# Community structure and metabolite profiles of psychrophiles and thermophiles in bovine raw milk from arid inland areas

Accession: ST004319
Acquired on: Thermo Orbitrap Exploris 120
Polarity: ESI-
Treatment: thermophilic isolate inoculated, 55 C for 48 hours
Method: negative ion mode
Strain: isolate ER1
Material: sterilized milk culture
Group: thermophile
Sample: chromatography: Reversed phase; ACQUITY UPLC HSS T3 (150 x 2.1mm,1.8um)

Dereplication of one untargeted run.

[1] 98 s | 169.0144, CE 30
60.0535[4]
73.0793[4]
104.9569[3]
125.0247[100] (C6H5O3-)
169.0146[78] (C7H5O5- precursor)
ID: Ion formula C7H5O5-; adduct and structure open.

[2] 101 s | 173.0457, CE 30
57.0346[4]
59.0140[15] (C2H3O2-)
67.0555[7] (C5H7-)
71.0142[2]
83.0502[6] (C5H7O-)
85.0296[42] (C4H5O2-)
85.0660[19] (C5H9O-)
101.0246[17] (C4H5O3-)
111.0454[79] (C6H7O2-)
129.0196[40] (C5H5O4-)
129.0559[100] (C6H9O3-)
145.0508[21] (C6H9O4-)
154.9476[50]
173.0457[100] (C7H9O5- precursor)
ID: Ion C7H9O5-, likely [M-H]- of C7H10O5; structure open.
Candidates for C7H10O5 [M-H]-, with the chance of each: 2-Oxoheptanedioic acid, O=C(O)CCCCC(=O)C(=O)O: 0.30; C=C(C(=O)O)C(O)CCC(=O)O (in silico): 0.05; 2-(2-oxoethyl)pentanedioic acid, O=CCC(CCC(=O)O)C(=O)O: 0.04; O=C(O)CCC1OC(=O)CC1O (in silico): 0.03; something else: 0.58

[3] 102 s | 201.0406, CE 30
59.0141[15] (C2H3O2-)
85.0292[6] (C4H5O2-)
111.0089[74] (C5H3O3-)
129.0200[11] (C5H5O4-)
139.1140[5]
201.0406[100] (C8H9O6- precursor)
ID: Ion formula C8H9O6-; adduct and structure open.
Candidates for C8H10O6 [M-H]-, with the chance of each: 3-ethoxycarbonylpent-2-enedioic acid, CCOC(=O)C(=CC(=O)O)CC(=O)O: 0.17; something else: 0.83

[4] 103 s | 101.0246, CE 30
57.0346[42] (C3H5O-)
59.0141[20] (C2H3O2-)
73.0297[64] (C3H5O2-)
76.9314[16]
84.9087[16]
101.0247[100] (C4H5O3- precursor)
ID: Ion formula C4H5O3-; adduct and structure open.

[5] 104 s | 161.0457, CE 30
56.9888[25]
59.0140[69] (C2H3O2-)
73.0299[100] (C3H5O2-)
131.0357[36] (C5H7O4-)
132.9814[85]
ID: Ion formula C6H9O5-; adduct and structure open.
Candidates for C6H10O5 [M-H]-, with the chance of each: 1,3,4-trihydroxyhexane-2,5-dione, CC(=O)C(O)C(O)C(=O)CO: 0.13; 2,3,5-trihydroxy-6-methyloxan-4-one, CC1OC(O)C(O)C(=O)C1O (in silico): 0.07; something else: 0.80
